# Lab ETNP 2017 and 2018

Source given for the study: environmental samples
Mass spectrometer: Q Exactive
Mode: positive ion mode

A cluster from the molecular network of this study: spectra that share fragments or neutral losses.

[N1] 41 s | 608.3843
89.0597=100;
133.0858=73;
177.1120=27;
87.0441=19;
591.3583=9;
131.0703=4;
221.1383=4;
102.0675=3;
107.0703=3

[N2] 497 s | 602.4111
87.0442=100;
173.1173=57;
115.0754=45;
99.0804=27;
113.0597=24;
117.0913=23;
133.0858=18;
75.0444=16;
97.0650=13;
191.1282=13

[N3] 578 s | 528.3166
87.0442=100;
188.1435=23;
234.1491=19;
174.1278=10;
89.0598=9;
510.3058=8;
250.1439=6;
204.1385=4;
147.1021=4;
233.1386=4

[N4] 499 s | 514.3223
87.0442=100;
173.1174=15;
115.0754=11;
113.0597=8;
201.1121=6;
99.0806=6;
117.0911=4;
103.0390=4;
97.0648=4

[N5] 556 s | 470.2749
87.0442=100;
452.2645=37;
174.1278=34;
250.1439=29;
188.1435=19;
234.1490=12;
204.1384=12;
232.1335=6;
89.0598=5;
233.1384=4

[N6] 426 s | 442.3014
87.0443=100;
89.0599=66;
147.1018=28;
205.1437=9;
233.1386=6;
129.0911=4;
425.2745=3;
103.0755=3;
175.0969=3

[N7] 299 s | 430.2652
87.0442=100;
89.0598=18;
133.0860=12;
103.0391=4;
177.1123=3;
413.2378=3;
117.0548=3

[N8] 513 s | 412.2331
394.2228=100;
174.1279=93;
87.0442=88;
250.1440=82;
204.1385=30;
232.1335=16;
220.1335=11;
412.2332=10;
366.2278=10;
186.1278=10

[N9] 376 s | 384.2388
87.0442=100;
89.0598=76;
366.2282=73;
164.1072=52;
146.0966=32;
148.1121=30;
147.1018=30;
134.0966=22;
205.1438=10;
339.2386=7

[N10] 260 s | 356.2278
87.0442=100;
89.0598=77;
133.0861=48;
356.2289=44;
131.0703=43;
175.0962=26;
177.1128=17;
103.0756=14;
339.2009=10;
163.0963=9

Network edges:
N1 - N10: 252.1564 (+C11H24O6)
N7 - N10: 74.0373 (+C3H6O2)
N6 - N10: 86.0735 (+C5H10O)
N4 - N7: 84.0571 (+C5H8O)
N6 - N9: 58.0626 (+H10O3)
N2 - N4: 88.0888 (+C5H12O)
N5 - N9: 86.0361 (+C4H6O2)
N5 - N8: 58.0418 (+C3H6O)
N3 - N5: 58.0417 (+C3H6O)

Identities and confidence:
N1: Tentative: HO-PEG13-OH (C26H54O14, [M+NH4]+), OCCOCCOCCOCCOCCOCCOCCOCCOCCOCCOCCOCCOCCO, or a close isomer.
N10: Main product ions: 89.0598 C4H9O2+, 87.0442 C4H7O2+. Likely formula C15H30O8 ([M+NH4]+, ion C15H34NO8+).
N7: Likely formula C18H36O10 ([M+NH4]+, ion C18H40NO10+).
N6: Likely formula C20H40O9 ([M+NH4]+, ion C20H44NO9+).
N4: Likely formula C23H44O11 ([M+NH4]+, ion C23H48NO11+).
N9: Composition C20H34NO6+; not identified further.
N2: Likely formula C28H56O12 ([M+NH4]+, ion C28H60NO12+).
N5: Composition C24H40NO8+; not identified further.
N8: Main product ions: 394.2228 C21H32NO6+, 250.1440 C14H20NO3+, 232.1335 C14H18NO2+, 204.1385 C13H18NO+, 174.1279 C12H16N+, 87.0442 C4H7O2+. Composition C21H34NO7+; not identified further.
N3: Ion formula probably C27H46NO9+.
